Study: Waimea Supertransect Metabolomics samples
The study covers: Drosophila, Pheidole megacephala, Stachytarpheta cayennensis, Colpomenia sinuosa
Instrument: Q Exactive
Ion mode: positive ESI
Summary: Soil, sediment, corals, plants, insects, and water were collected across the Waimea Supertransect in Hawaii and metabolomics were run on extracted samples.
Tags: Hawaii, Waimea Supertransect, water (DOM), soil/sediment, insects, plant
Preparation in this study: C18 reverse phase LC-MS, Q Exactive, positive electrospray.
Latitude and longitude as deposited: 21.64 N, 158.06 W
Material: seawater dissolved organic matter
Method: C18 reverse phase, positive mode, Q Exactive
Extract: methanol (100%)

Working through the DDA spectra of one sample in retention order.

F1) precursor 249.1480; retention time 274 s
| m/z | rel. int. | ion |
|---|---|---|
| 105.0703 | 21 | C8H9+ |
| 119.0859 | 27 | C9H11+ |
| 133.1015 | 29 | C10H13+ |
| 143.0857 | 18 | C11H11+ |
| 145.1015 | 19 | C11H13+ |
| 147.0808 | 23 | C10H11O+ |
| 161.0962 | 39 | C11H13O+ (loss of C4H8O2) |
| 171.1170 | 20 | C13H15+ (loss of C2H6O3) |
| 175.0758 | 26 | C11H11O2+ (loss of C4H10O) |
| 175.1120 | 26 | C12H15O+ (loss of C3H6O2) |
| 189.0552 | 28 |  |
| 189.0911 | 49 | C12H13O2+ (loss of C3H8O) |
| 189.1276 | 40 | C13H17O+ (loss of C2H4O2) |
| 203.1433 | 36 | C14H19O+ (loss of CH2O2) |
| 217.1220 | 19 | C14H17O2+ (loss of CH4O) |
| 221.1535 | 20 | C14H21O2+ (loss of CO) |
| 231.1382 | 50 | C15H19O2+ (loss of H2O) |
| 249.1491 | 100 | precursor |
Annotation?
The ion is C15H21O3+. Estimated probability 1.00.

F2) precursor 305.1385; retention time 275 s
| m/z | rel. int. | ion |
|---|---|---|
| 135.0805 | 57 | C9H11O+ |
| 159.1169 | 50 | C12H15+ |
| 163.0754 | 100 | C10H11O2+ |
| 177.1275 | 91 | C12H17O+ |
| 181.0865 | 77 | C10H13O3+ |
| 185.0966 | 56 | C13H13O+ |
| 205.1225 | 97 | C13H17O2+ |
| 221.1172 | 46 | C13H17O3+ (loss of C4H4O2) |
| 227.1068 | 55 | C15H15O2+ (loss of C2H6O3) |
| 227.1428 | 46 | C16H19O+ (loss of CH2O4) |
| 245.0812 | 63 | C14H13O4+ (loss of C3H8O) |
| 245.1171 | 77 | C15H17O3+ (loss of C2H4O2) |
| 245.1537 | 65 |  |
| 259.1692 | 53 |  |
| 273.0775 | 45 |  |
| 273.1133 | 60 | C16H17O4+ (loss of CH4O) |
| 287.1648 | 75 |  |
| 305.1379 | 100 | precursor |
Annotation?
The ion is C17H21O5+. Estimated probability 0.99.

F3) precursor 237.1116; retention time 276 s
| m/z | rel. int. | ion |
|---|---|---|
| 93.0704 | 9 | C7H9+ |
| 95.0861 | 8 | C7H11+ |
| 107.0860 | 14 | C8H11+ |
| 121.1015 | 10 | C9H13+ |
| 131.0858 | 11 | C10H11+ |
| 135.0806 | 15 | C9H11O+ |
| 145.1014 | 8 | C11H13+ (loss of C2H4O4) |
| 149.0963 | 27 | C10H13O+ (loss of C3H4O3) |
| 159.0808 | 10 | C11H11O+ (loss of C2H6O3) |
| 159.1168 | 9 | C12H15+ (loss of CH2O4) |
| 163.0755 | 15 | C10H11O2+ (loss of C3H6O2) |
| 163.1120 | 10 | C11H15O+ (loss of C2H2O3) |
| 177.0912 | 100 | C11H13O2+ (loss of C2H4O2) |
| 177.1266 | 12 |  |
| 191.1432 | 8 |  |
| 205.0834 | 10 |  |
| 219.1383 | 14 |  |
| 237.1119 | 76 | precursor |
Which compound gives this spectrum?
The ion is C13H17O4+. Estimated probability 1.00.

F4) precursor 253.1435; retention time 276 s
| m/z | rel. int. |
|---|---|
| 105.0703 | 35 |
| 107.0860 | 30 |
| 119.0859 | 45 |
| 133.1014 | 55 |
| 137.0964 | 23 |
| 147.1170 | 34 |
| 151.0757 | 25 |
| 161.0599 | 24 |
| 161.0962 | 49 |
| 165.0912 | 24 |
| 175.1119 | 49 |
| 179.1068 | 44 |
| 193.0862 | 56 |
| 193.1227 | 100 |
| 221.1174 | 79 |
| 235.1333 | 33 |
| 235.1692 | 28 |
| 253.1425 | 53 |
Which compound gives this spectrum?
Unassigned.

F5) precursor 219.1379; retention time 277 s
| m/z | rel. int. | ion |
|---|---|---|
| 91.0548 | 3 |  |
| 105.0703 | 6 | C8H9+ |
| 117.0702 | 22 | C9H9+ |
| 121.0651 | 21 | C8H9O+ (loss of C6H10O) |
| 131.0858 | 7 | C10H11+ (loss of C4H8O2) |
| 145.0649 | 4 |  |
| 159.1169 | 100 | C12H15+ (loss of C2H4O2) |
| 177.0911 | 53 | C11H13O2+ (loss of C3H6) |
| 191.1068 | 6 | C12H15O2+ (loss of C2H4) |
| 219.1380 | 10 | precursor |
What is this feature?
The ion is C14H19O2+. Estimated probability 1.00.

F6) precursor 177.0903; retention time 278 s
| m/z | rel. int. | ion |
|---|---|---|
| 91.0548 | 21 | C7H7+ (loss of C4H6O2) |
| 93.0705 | 21 | C7H9+ (loss of C4H4O2) |
| 105.0702 | 26 | C8H9+ (loss of C3H4O2) |
| 107.0860 | 19 | C8H11+ (loss of C3H2O2) |
| 117.0703 | 65 | C9H9+ (loss of C2H4O2) |
| 119.0857 | 17 | C9H11+ (loss of C2H2O2) |
| 121.0651 | 81 | C8H9O+ (loss of C3H4O) |
| 121.1016 | 19 | C9H13+ (loss of C2O2) |
| 131.0857 | 41 | C10H11+ (loss of CH2O2) |
| 135.0808 | 30 | C9H11O+ (loss of C2H2O) |
| 143.0644 | 15 |  |
| 145.0650 | 36 | C10H9O+ (loss of CH4O) |
| 149.0599 | 13 | C9H9O2+ (loss of C2H4) |
| 149.0962 | 24 | C10H13O+ (loss of CO) |
| 154.0704 | 39 |  |
| 159.0806 | 31 | C11H11O+ (loss of H2O) |
| 159.1170 | 17 |  |
| 177.0911 | 100 | precursor |
Best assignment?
The ion is C11H13O2+. Estimated probability 1.00.

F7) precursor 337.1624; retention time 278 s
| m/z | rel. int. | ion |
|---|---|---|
| 97.0289 | 31 | C5H5O2+ |
| 133.1015 | 23 | C10H13+ |
| 151.0755 | 42 | C9H11O2+ |
| 161.0960 | 24 | C11H13O+ |
| 171.1166 | 25 | C13H15+ |
| 203.1069 | 26 | C13H15O2+ |
| 217.0869 | 24 | C13H13O3+ |
| 217.1226 | 34 | C14H17O2+ |
| 231.1022 | 23 | C14H15O3+ |
| 231.1387 | 23 | C15H19O2+ |
| 235.1331 | 100 | C14H19O3+ |
| 245.1171 | 37 | C15H17O3+ (loss of C3H8O3) |
| 259.1332 | 35 | C16H19O3+ (loss of C2H6O3) |
| 277.1442 | 30 | C16H21O4+ (loss of C2H4O2) |
| 287.1284 | 25 | C17H19O4+ (loss of CH6O2) |
| 305.1389 | 37 | C17H21O5+ (loss of CH4O) |
| 319.1906 | 28 |  |
| 337.1628 | 44 | precursor |
Best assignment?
The ion is C18H25O6+. Estimated probability 1.00.

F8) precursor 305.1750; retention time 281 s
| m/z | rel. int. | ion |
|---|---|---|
| 157.1014 | 36 | C12H13+ |
| 163.0755 | 29 | C10H11O2+ |
| 171.1169 | 28 | C13H15+ |
| 185.0963 | 46 | C13H13O+ |
| 203.1072 | 28 | C13H15O2+ |
| 213.0912 | 37 |  |
| 227.1072 | 33 | C15H15O2+ (loss of C3H10O2) |
| 227.1428 | 30 | C16H19O+ (loss of C2H6O3) |
| 231.1019 | 38 | C14H15O3+ (loss of C4H10O) |
| 245.0809 | 40 |  |
| 245.1172 | 64 | C15H17O3+ (loss of C3H8O) |
| 245.1532 | 39 |  |
| 273.0769 | 28 |  |
| 273.1128 | 40 |  |
| 273.1488 | 31 | C17H21O3+ (loss of CH4O) |
| 287.0946 | 42 |  |
| 287.1647 | 42 | C18H23O3+ (loss of H2O) |
| 305.1750 | 100 | precursor |
Annotation?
The ion is C18H25O4+. Estimated probability 0.98.

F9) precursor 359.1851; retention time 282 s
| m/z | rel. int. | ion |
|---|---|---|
| 93.0705 | 16 | C7H9+ |
| 109.0652 | 17 | C7H9O+ |
| 119.0860 | 20 | C9H11+ |
| 133.1014 | 20 | C10H13+ |
| 135.0804 | 18 | C9H11O+ |
| 147.0804 | 22 | C10H11O+ |
| 161.0604 | 21 | C10H9O2+ |
| 161.0960 | 22 | C11H13O+ |
| 175.0757 | 22 | C11H11O2+ |
| 189.0911 | 21 | C12H13O2+ |
| 249.1109 | 17 |  |
| 281.1543 | 22 | C19H21O2+ (loss of C2H6O3) |
| 299.1281 | 17 | C18H19O4+ (loss of C3H8O) |
| 299.1641 | 19 | C19H23O3+ (loss of C2H4O2) |
| 310.1366 | 17 |  |
| 313.1813 | 17 | C20H25O3+ (loss of CH2O2) |
| 341.1752 | 27 | C21H25O4+ (loss of H2O) |
| 359.1855 | 100 | precursor |
What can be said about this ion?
The ion is C21H27O5+. Estimated probability 0.99.

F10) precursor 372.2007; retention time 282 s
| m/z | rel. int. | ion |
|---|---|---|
| 189.0914 | 30 | C12H13O2+ |
| 203.1069 | 50 | C13H15O2+ |
| 217.1230 | 53 |  |
| 231.1013 | 38 |  |
| 231.1374 | 39 |  |
| 245.1176 | 74 | C15H17O3+ |
| 259.1344 | 35 | C16H19O3+ |
| 263.0930 | 47 |  |
| 263.1274 | 67 | C15H19O4+ |
| 273.1140 | 40 | C16H17O4+ (loss of C2H13NO3) |
| 277.1448 | 69 | C16H21O4+ (loss of C2H9NO3) |
| 291.0875 | 31 |  |
| 291.1241 | 54 | C16H19O5+ (loss of C2H11NO2) |
| 295.1551 | 35 | C16H23O5+ (loss of C2H7NO2) |
| 305.1398 | 69 | C17H21O5+ (loss of CH9NO2) |
| 323.1135 | 50 |  |
| 323.1505 | 100 | C17H23O6+ (loss of CH7NO) |
| 337.1661 | 60 | C18H25O6+ (loss of H2O + NH3) |
Which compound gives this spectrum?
Likely formula C18H26O7 ([M+NH4]+, ion C18H30NO7+). Estimated probability 0.97.

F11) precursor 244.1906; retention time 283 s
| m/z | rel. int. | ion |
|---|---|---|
| 81.0706 | 9 | C6H9+ |
| 83.0862 | 8 | C6H11+ |
| 93.0705 | 7 | C7H9+ |
| 95.0861 | 5 | C7H11+ |
| 97.0654 | 5 | C6H9O+ |
| 107.0860 | 7 | C8H11+ |
| 109.1017 | 3 |  |
| 111.0809 | 4 | C7H11O+ |
| 121.1015 | 5 | C9H13+ |
| 149.1327 | 31 | C11H17+ (loss of C2H9NO3) |
| 159.1170 | 6 | C12H15+ (loss of CH11NO3) |
| 166.1593 | 24 | C11H20N+ (loss of C2H6O3) |
| 167.1432 | 16 | C11H19O+ (loss of C2H7NO2) |
| 177.1275 | 4 |  |
| 184.1702 | 6 | C11H22NO+ (loss of C2H4O2) |
| 194.1542 | 11 | C12H20NO+ (loss of CH6O2) |
| 212.0711 | 4 |  |
| 212.1647 | 100 | C12H22NO2+ (loss of CH4O) |
Annotation?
Likely formula C13H25NO3 ([M+H]+, ion C13H26NO3+). Likely class: Fatty Acyls. Estimated probability 1.00.

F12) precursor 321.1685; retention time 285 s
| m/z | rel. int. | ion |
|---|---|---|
| 173.0963 | 39 | C12H13O+ |
| 187.1120 | 42 | C13H15O+ |
| 201.0913 | 47 | C13H13O2+ |
| 201.1272 | 47 | C14H17O+ |
| 229.0864 | 52 |  |
| 229.1222 | 52 | C15H17O2+ (loss of C3H8O3) |
| 243.1024 | 37 | C15H15O3+ (loss of C3H10O2) |
| 243.1380 | 64 | C16H19O2+ (loss of C2H6O3) |
| 247.0959 | 35 |  |
| 261.0764 | 37 |  |
| 261.1126 | 53 | C15H17O4+ (loss of C3H8O) |
| 261.1490 | 51 | C16H21O3+ (loss of C2H4O2) |
| 271.1331 | 34 | C17H19O3+ (loss of CH6O2) |
| 289.1078 | 58 |  |
| 289.1438 | 74 | C17H21O4+ (loss of CH4O) |
| 303.1592 | 48 | C18H23O4+ (loss of H2O) |
| 303.1958 | 37 |  |
| 321.1697 | 100 | precursor |
Identity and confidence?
The ion is C18H25O5+. Estimated probability 0.99.

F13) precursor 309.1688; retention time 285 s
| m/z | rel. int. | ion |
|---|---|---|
| 157.1013 | 58 | C12H13+ |
| 161.0963 | 55 | C11H13O+ |
| 175.0758 | 77 | C11H11O2+ |
| 175.1121 | 59 | C12H15O+ |
| 189.0912 | 80 | C12H13O2+ |
| 189.1274 | 73 | C13H17O+ |
| 203.1069 | 62 | C13H15O2+ |
| 217.0863 | 98 |  |
| 217.1224 | 100 | C14H17O2+ (loss of C3H8O3) |
| 231.1025 | 49 | C14H15O3+ (loss of C3H10O2) |
| 231.1385 | 96 | C15H19O2+ (loss of C2H6O3) |
| 235.0964 | 55 | C13H15O4+ (loss of C4H10O) |
| 249.1114 | 61 |  |
| 249.1486 | 74 | C15H21O3+ (loss of C2H4O2) |
| 259.1333 | 64 | C16H19O3+ (loss of CH6O2) |
| 277.1080 | 78 |  |
| 277.1440 | 96 | C16H21O4+ (loss of CH4O) |
| 309.1699 | 81 | precursor |
Identity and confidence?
The ion is C17H25O5+. Estimated probability 1.00.

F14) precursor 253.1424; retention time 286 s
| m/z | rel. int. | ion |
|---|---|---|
| 105.0704 | 24 | C8H9+ |
| 107.0861 | 21 | C8H11+ |
| 115.0758 | 78 | C6H11O2+ |
| 119.0860 | 31 | C9H11+ |
| 133.1013 | 55 | C10H13+ |
| 137.0599 | 74 | C8H9O2+ |
| 139.0755 | 26 | C8H11O2+ |
| 147.1170 | 31 | C11H15+ |
| 151.1120 | 35 | C10H15O+ |
| 161.0963 | 83 | C11H13O+ (loss of C3H8O3) |
| 175.1119 | 78 | C12H15O+ (loss of C2H6O3) |
| 179.1068 | 61 | C11H15O2+ (loss of C3H6O2) |
| 193.0865 | 20 | C11H13O3+ (loss of C3H8O) |
| 193.1226 | 70 | C12H17O2+ (loss of C2H4O2) |
| 203.1069 | 45 | C13H15O2+ (loss of CH6O2) |
| 211.0967 | 37 | C11H15O4+ (loss of C3H6) |
| 221.1174 | 100 | C13H17O3+ (loss of CH4O) |
| 253.1431 | 24 | precursor |
Identity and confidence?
The ion is C14H21O4+. Estimated probability 1.00.

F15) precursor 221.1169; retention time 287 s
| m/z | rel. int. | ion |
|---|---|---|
| 105.0704 | 56 | C8H9+ |
| 107.0860 | 32 | C8H11+ |
| 119.0858 | 57 | C9H11+ |
| 133.1014 | 80 | C10H13+ (loss of C3H4O3) |
| 147.0805 | 30 | C10H11O+ (loss of C3H6O2) |
| 147.1170 | 44 | C11H15+ (loss of C2H2O3) |
| 149.0963 | 42 | C10H13O+ (loss of C3H4O2) |
| 161.0599 | 39 | C10H9O2+ (loss of C3H8O) |
| 161.0962 | 100 | C11H13O+ (loss of C2H4O2) |
| 161.1326 | 51 |  |
| 175.1119 | 42 | C12H15O+ (loss of CH2O2) |
| 179.1069 | 61 | C11H15O2+ (loss of C2H2O) |
| 185.1326 | 68 |  |
| 189.0912 | 52 | C12H13O2+ (loss of CH4O) |
| 203.1067 | 32 | C13H15O2+ (loss of H2O) |
| 203.1432 | 70 |  |
| 203.1795 | 35 |  |
| 221.1176 | 81 | precursor |
What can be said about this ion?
The ion is C13H17O3+. Estimated probability 1.00. Possibly an in-source product of F14.

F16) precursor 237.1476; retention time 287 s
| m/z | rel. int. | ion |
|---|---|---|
| 107.0860 | 32 | C8H11+ |
| 119.0858 | 28 | C9H11+ |
| 121.1014 | 36 | C9H13+ |
| 131.0857 | 33 | C10H11+ |
| 133.1014 | 27 | C10H13+ |
| 135.0807 | 34 | C9H11O+ |
| 145.1012 | 27 | C11H13+ (loss of C3H8O3) |
| 149.0963 | 41 | C10H13O+ (loss of C4H8O2) |
| 159.1170 | 42 | C12H15+ (loss of C2H6O3) |
| 163.0755 | 42 | C10H11O2+ (loss of C4H10O) |
| 163.1120 | 33 | C11H15O+ (loss of C3H6O2) |
| 177.0912 | 100 | C11H13O2+ (loss of C3H8O) |
| 177.1273 | 59 | C12H17O+ (loss of C2H4O2) |
| 191.1434 | 45 | C13H19O+ (loss of CH2O2) |
| 205.0858 | 30 |  |
| 205.1222 | 41 | C13H17O2+ (loss of CH4O) |
| 219.1384 | 37 | C14H19O2+ (loss of H2O) |
| 237.1485 | 52 | precursor |
Identity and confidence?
Likely formula C14H20O3 ([M+H]+, ion C14H21O3+). Estimated probability 0.81.
Structure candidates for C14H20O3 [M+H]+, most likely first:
  CC(=O)C=C(C)C12OOC(C=C1C)CC2(C)C (0.17)
  foedanolide, CCCCC1C(=O)C(C)=C(C)C12CCC(=O)O2 (0.04)
  something else (0.79)

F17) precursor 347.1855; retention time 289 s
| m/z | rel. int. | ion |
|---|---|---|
| 145.1014 | 27 | C11H13+ |
| 149.0970 | 27 | C10H13O+ |
| 155.0707 | 45 | C8H11O3+ |
| 187.0969 | 95 | C9H15O4+ |
| 199.1120 | 26 | C14H15O+ |
| 213.1277 | 31 | C15H17O+ |
| 227.1076 | 27 | C15H15O2+ |
| 227.1435 | 35 | C16H19O+ |
| 241.1584 | 26 | C17H21O+ |
| 255.1018 | 28 |  |
| 255.1384 | 29 | C17H19O2+ (loss of C3H8O3) |
| 269.1541 | 39 | C18H21O2+ (loss of C2H6O3) |
| 287.1287 | 35 | C17H19O4+ (loss of C3H8O) |
| 287.1649 | 46 | C18H23O3+ (loss of C2H4O2) |
| 315.1243 | 26 |  |
| 315.1601 | 46 | C19H23O4+ (loss of CH4O) |
| 329.1752 | 35 | C20H25O4+ (loss of H2O) |
| 347.1850 | 100 | precursor |
What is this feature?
The ion is C20H27O5+. Estimated probability 1.00.

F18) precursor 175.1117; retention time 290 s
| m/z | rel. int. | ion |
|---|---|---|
| 79.0550 | 1 | C6H7+ (loss of C6H8O) |
| 91.0548 | 3 | C7H7+ (loss of C5H8O) |
| 105.0703 | 13 | C8H9+ (loss of C4H6O) |
| 117.0703 | 1 | C9H9+ (loss of C3H6O) |
| 119.0859 | 10 | C9H11+ (loss of C3H4O) |
| 121.0652 | 2 | C8H9O+ (loss of C4H6) |
| 129.0701 | 2 | C10H9+ (loss of C2H6O) |
| 131.0857 | 2 | C10H11+ (loss of C2H4O) |
| 133.0650 | 9 | C9H9O+ (loss of C3H6) |
| 133.1014 | 7 | C10H13+ (loss of C2H2O) |
| 142.0779 | 14 | C11H10+• |
| 145.1013 | 14 | C11H13+ (loss of CH2O) |
| 146.0729 | 2 | C10H10O+• |
| 147.0807 | 7 | C10H11O+ (loss of C2H4) |
| 147.1170 | 14 | C11H15+ (loss of CO) |
| 157.1013 | 13 | C12H13+ (loss of H2O) |
| 160.0884 | 6 | C11H12O+• |
| 175.1119 | 100 | precursor |
Annotation?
The ion is C12H15O+. Estimated probability 1.00. Possibly an in-source product of F14.

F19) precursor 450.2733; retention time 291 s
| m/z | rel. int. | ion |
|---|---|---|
| 83.0499 | 13 | C5H7O+ |
| 97.0653 | 5 | C6H9O+ |
| 101.0602 | 20 | C5H9O2+ |
| 107.0858 | 5 | C8H11+ |
| 109.1017 | 5 | C8H13+ |
| 111.0445 | 70 | C6H7O2+ |
| 115.0758 | 19 | C6H11O2+ |
| 129.0549 | 41 | C6H9O3+ |
| 133.1016 | 5 | C10H13+ |
| 143.0704 | 69 | C7H11O3+ |
| 147.0656 | 13 | C6H11O4+ |
| 161.0810 | 59 | C7H13O4+ |
| 183.1022 | 18 | C10H15O3+ |
| 201.1123 | 35 | C10H17O4+ |
| 215.1279 | 100 | C11H19O4+ |
| 355.1906 | 5 |  |
| 361.1863 | 10 | C17H29O8+ (loss of C4H11NO) |
| 415.2105 | 7 |  |
Identity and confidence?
Likely formula C21H36O9 ([M+NH4]+, ion C21H40NO9+). Estimated probability 0.96.

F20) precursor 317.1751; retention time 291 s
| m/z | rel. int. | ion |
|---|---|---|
| 99.0446 | 12 | C5H7O2+ |
| 145.1014 | 10 | C11H13+ |
| 173.0964 | 12 | C12H13O+ |
| 197.0968 | 10 | C14H13O+ |
| 197.1332 | 11 | C15H17+ |
| 203.1066 | 10 | C13H15O2+ |
| 211.1124 | 10 | C15H15O+ |
| 225.1288 | 13 | C16H17O+ (loss of C3H8O3) |
| 229.1222 | 13 | C15H17O2+ (loss of C4H8O2) |
| 239.1440 | 15 | C17H19O+ (loss of C2H6O3) |
| 243.1392 | 13 | C16H19O2+ (loss of C3H6O2) |
| 257.1194 | 13 | C16H17O3+ (loss of C3H8O) |
| 257.1537 | 26 | C17H21O2+ (loss of C2H4O2) |
| 267.1383 | 19 | C18H19O2+ (loss of CH6O2) |
| 285.1488 | 100 | C18H21O3+ (loss of CH4O) |
| 299.1648 | 16 | C19H23O3+ (loss of H2O) |
| 299.2012 | 11 |  |
| 317.1753 | 57 | precursor |
Identity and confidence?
The ion is C19H25O4+. Estimated probability 1.00.

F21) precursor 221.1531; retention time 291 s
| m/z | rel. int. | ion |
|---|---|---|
| 95.0861 | 15 | C7H11+ |
| 105.0704 | 36 | C8H9+ |
| 107.0860 | 25 | C8H11+ |
| 119.0859 | 37 | C9H11+ |
| 121.1014 | 16 | C9H13+ |
| 125.0964 | 28 | C8H13O+ (loss of C6H8O) |
| 133.1015 | 75 | C10H13+ (loss of C4H8O2) |
| 143.0858 | 18 | C11H11+ (loss of C3H10O2) |
| 147.0805 | 26 | C10H11O+ (loss of C4H10O) |
| 147.1170 | 29 | C11H15+ (loss of C3H6O2) |
| 161.0963 | 100 | C11H13O+ (loss of C3H8O) |
| 161.1326 | 38 | C12H17+ (loss of C2H4O2) |
| 175.1121 | 18 | C12H15O+ (loss of C2H6O) |
| 175.1484 | 24 | C13H19+ (loss of CH2O2) |
| 179.1433 | 14 | C12H19O+ (loss of C2H2O) |
| 189.0914 | 28 |  |
| 203.1433 | 56 | C14H19O+ (loss of H2O) |
| 221.1536 | 77 | precursor |
Which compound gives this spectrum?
The ion is C14H21O2+. Estimated probability 1.00.

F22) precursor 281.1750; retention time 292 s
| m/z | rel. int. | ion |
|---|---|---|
| 119.0859 | 34 | C9H11+ |
| 133.1014 | 80 | C10H13+ |
| 145.1013 | 30 | C11H13+ |
| 161.0962 | 85 | C11H13O+ |
| 175.1120 | 38 | C12H15O+ |
| 179.1068 | 39 | C11H15O2+ |
| 189.0912 | 78 |  |
| 189.1274 | 42 | C13H17O+ (loss of C3H8O3) |
| 193.1225 | 31 | C12H17O2+ (loss of C4H8O2) |
| 203.1068 | 35 | C13H15O2+ (loss of C3H10O2) |
| 203.1432 | 77 | C14H19O+ (loss of C2H6O3) |
| 217.1224 | 35 | C14H17O2+ (loss of C2H8O2) |
| 221.1174 | 57 | C13H17O3+ (loss of C3H8O) |
| 221.1531 | 35 |  |
| 231.1381 | 100 | C15H19O2+ (loss of CH6O2) |
| 249.1126 | 40 |  |
| 249.1492 | 100 | C15H21O3+ (loss of CH4O) |
| 263.1649 | 47 | C16H23O3+ (loss of H2O) |
Identity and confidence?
The ion is C16H25O4+. Estimated probability 1.00.

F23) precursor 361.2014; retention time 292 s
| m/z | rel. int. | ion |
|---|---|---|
| 95.0861 | 32 | C7H11+ |
| 119.0859 | 31 | C9H11+ |
| 135.0806 | 42 | C9H11O+ |
| 227.1070 | 31 | C15H15O2+ |
| 241.1231 | 33 | C16H17O2+ |
| 255.1382 | 28 | C17H19O2+ |
| 269.1195 | 30 |  |
| 269.1545 | 35 | C18H21O2+ (loss of C3H8O3) |
| 283.1336 | 36 | C18H19O3+ (loss of C3H10O2) |
| 283.1657 | 37 |  |
| 301.1442 | 41 | C18H21O4+ (loss of C3H8O) |
| 301.1805 | 32 | C19H25O3+ (loss of C2H4O2) |
| 311.1646 | 31 | C20H23O3+ (loss of CH6O2) |
| 329.1386 | 42 |  |
| 329.1757 | 40 | C20H25O4+ (loss of CH4O) |
| 343.1537 | 29 |  |
| 343.1915 | 47 | C21H27O4+ (loss of H2O) |
| 361.2013 | 100 | precursor |
Which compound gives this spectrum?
The ion is C21H29O5+. Estimated probability 0.99.

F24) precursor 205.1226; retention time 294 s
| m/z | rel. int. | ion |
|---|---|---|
| 107.0862 | 16 | C8H11+ (loss of C5H6O2) |
| 117.0702 | 14 | C9H9+ (loss of C4H8O2) |
| 119.0860 | 14 | C9H11+ (loss of C4H6O2) |
| 121.0652 | 24 | C8H9O+ (loss of C5H8O) |
| 121.1015 | 18 | C9H13+ (loss of C4H4O2) |
| 131.0860 | 25 | C10H11+ (loss of C3H6O2) |
| 145.0649 | 22 | C10H9O+ (loss of C3H8O) |
| 145.1013 | 50 | C11H13+ (loss of C2H4O2) |
| 147.1169 | 14 | C11H15+ (loss of C2H2O2) |
| 149.0962 | 12 | C10H13O+ (loss of C3H4O) |
| 159.1170 | 23 | C12H15+ (loss of CH2O2) |
| 163.1118 | 21 | C11H15O+ (loss of C2H2O) |
| 171.0137 | 14 |  |
| 177.0914 | 14 | C11H13O2+ (loss of C2H4) |
| 177.1272 | 23 | C12H17O+ (loss of CO) |
| 187.1115 | 25 | C13H15O+ (loss of H2O) |
| 187.1480 | 13 |  |
| 205.1227 | 100 | precursor |
What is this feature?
The ion is C13H17O2+. Estimated probability 1.00.

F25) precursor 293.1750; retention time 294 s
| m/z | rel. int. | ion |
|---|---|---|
| 145.1013 | 40 | C11H13+ |
| 159.1171 | 53 | C12H15+ |
| 173.0963 | 68 | C12H13O+ |
| 173.1326 | 42 | C13H17+ |
| 187.1119 | 57 | C13H15O+ |
| 201.0913 | 60 |  |
| 201.1276 | 46 | C14H17O+ (loss of C3H8O3) |
| 215.1072 | 52 | C14H15O2+ (loss of C3H10O2) |
| 215.1428 | 50 | C15H19O+ (loss of C2H6O3) |
| 219.1020 | 39 | C13H15O3+ (loss of C4H10O) |
| 219.1375 | 48 |  |
| 233.0810 | 34 |  |
| 233.1175 | 100 | C14H17O3+ (loss of C3H8O) |
| 233.1535 | 61 | C15H21O2+ (loss of C2H4O2) |
| 261.1128 | 74 |  |
| 261.1488 | 66 | C16H21O3+ (loss of CH4O) |
| 275.1646 | 53 | C17H23O3+ (loss of H2O) |
| 293.1747 | 82 | precursor |
Annotation?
The ion is C17H25O4+. Estimated probability 1.00.

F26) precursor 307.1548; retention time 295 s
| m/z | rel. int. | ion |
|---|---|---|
| 107.0862 | 40 | C8H11+ |
| 145.1014 | 44 | C11H13+ |
| 159.1172 | 47 | C12H15+ |
| 173.0962 | 62 | C12H13O+ |
| 187.1119 | 92 | C13H15O+ |
| 201.0917 | 40 | C13H13O2+ |
| 201.1280 | 43 | C14H17O+ |
| 215.0718 | 46 |  |
| 215.1070 | 100 | C14H15O2+ (loss of C3H8O3) |
| 215.1424 | 41 |  |
| 229.1228 | 57 | C15H17O2+ (loss of C2H6O3) |
| 229.1591 | 41 | C16H21O+ (loss of CH2O4) |
| 233.1170 | 52 | C14H17O3+ (loss of C3H6O2) |
| 247.0968 | 55 | C14H15O4+ (loss of C3H8O) |
| 247.1331 | 91 | C15H19O3+ (loss of C2H4O2) |
| 275.1282 | 94 | C16H19O4+ (loss of CH4O) |
| 289.1804 | 63 |  |
| 307.1538 | 93 | precursor |
What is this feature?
The ion is C17H23O5+. Estimated probability 1.00.

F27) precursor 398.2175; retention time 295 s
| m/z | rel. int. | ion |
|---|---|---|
| 215.1068 | 38 | C14H15O2+ |
| 229.1227 | 47 |  |
| 243.1377 | 39 |  |
| 266.1538 | 45 | C18H20NO+ |
| 271.1334 | 74 | C17H19O3+ |
| 275.1280 | 40 |  |
| 289.1078 | 75 |  |
| 289.1437 | 57 | C17H21O4+ |
| 303.1596 | 62 | C18H23O4+ (loss of C2H9NO3) |
| 317.1399 | 40 | C18H21O5+ (loss of C2H11NO2) |
| 321.1695 | 41 | C18H25O5+ (loss of C2H7NO2) |
| 331.1546 | 73 | C19H23O5+ (loss of CH9NO2) |
| 331.1908 | 43 |  |
| 349.1277 | 42 |  |
| 349.1655 | 100 | C19H25O6+ (loss of CH7NO) |
| 363.1789 | 72 |  |
| 363.2167 | 40 |  |
| 381.1905 | 59 | C20H29O7+ (loss of NH3) |
Annotation?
The ion is C20H32NO7+. Estimated probability 1.00.

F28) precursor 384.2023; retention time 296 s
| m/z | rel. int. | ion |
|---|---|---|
| 215.1079 | 51 |  |
| 229.1221 | 46 |  |
| 247.1331 | 42 | C15H19O3+ |
| 257.1173 | 48 | C16H17O3+ |
| 257.1535 | 40 | C17H21O2+ |
| 271.1694 | 43 | C18H23O2+ |
| 275.0928 | 43 |  |
| 275.1285 | 61 | C16H19O4+ |
| 289.1441 | 54 | C17H21O4+ (loss of C2H9NO3) |
| 289.1806 | 44 | C18H25O3+ (loss of CH5NO4) |
| 299.1651 | 41 |  |
| 303.1233 | 59 | C17H19O5+ (loss of C2H11NO2) |
| 307.1545 | 41 | C17H23O5+ (loss of C2H7NO2) |
| 317.1387 | 70 | C18H21O5+ (loss of CH9NO2) |
| 317.1754 | 78 |  |
| 335.1491 | 100 | C18H23O6+ (loss of CH7NO) |
| 335.1858 | 47 |  |
| 349.2010 | 70 |  |
What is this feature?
Likely formula C19H26O7 ([M+NH4]+, ion C19H30NO7+). Estimated probability 0.96.

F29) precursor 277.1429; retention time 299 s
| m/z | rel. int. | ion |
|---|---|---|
| 157.1014 | 7 | C12H13+ |
| 171.1171 | 9 | C13H15+ |
| 175.1119 | 7 | C12H15O+ |
| 185.0963 | 6 | C13H13O+ (loss of C3H8O3) |
| 188.0835 | 6 | C12H12O2+• |
| 189.0913 | 6 | C12H13O2+ (loss of C4H8O2) |
| 189.1277 | 6 | C13H17O+ (loss of C3H4O3) |
| 199.1121 | 9 | C14H15O+ (loss of C2H6O3) |
| 203.0705 | 6 | C12H11O3+ (loss of C4H10O) |
| 203.1069 | 22 | C13H15O2+ (loss of C3H6O2) |
| 217.0868 | 9 | C13H13O3+ (loss of C3H8O) |
| 217.1225 | 16 | C14H17O2+ (loss of C2H4O2) |
| 235.1692 | 7 |  |
| 245.0815 | 10 |  |
| 245.1172 | 10 | C15H17O3+ (loss of CH4O) |
| 245.1539 | 7 |  |
| 259.1692 | 6 |  |
| 277.1442 | 100 | precursor |
Which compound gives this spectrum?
The ion is C16H21O4+. Estimated probability 1.00.
